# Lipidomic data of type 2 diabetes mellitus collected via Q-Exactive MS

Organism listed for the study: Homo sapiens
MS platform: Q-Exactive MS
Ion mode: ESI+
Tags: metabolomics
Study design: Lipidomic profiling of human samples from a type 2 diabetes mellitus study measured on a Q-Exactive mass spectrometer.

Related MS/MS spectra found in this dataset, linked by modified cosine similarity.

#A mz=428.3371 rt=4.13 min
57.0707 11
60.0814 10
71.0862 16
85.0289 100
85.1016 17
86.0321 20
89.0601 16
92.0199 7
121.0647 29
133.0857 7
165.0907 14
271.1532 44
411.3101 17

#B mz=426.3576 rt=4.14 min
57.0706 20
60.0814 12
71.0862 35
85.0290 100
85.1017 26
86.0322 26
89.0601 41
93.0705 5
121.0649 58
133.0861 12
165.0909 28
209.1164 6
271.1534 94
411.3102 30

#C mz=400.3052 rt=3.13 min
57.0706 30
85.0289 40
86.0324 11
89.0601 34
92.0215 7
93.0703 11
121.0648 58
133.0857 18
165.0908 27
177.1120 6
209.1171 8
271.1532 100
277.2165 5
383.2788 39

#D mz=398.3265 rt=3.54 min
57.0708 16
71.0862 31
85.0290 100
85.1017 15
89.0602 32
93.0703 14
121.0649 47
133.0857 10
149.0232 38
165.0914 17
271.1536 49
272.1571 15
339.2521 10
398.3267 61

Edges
A - C: 28.0319 (+C2H4)
C - D: 1.9787 (+O -CH2)
A - B: 1.9795 (+O -CH2)

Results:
C: [M+H]+ of CAR 15:1;O, C22H41NO5 (rule-based lipid annotation).
A: [M+H]+ of CAR 17:1;O, C24H45NO5 (rule-based lipid annotation). Only the carbons, unsaturation and extra oxygens of the chain are known.
D: Assigned ions: 121.0649 C8H9O+, 85.0290 C4H5O2+. Level 3: CAR 16:1 | C23H43NO4 | [M+H]+.
B: Ion formula C25H48NO4+; adduct and structure open.
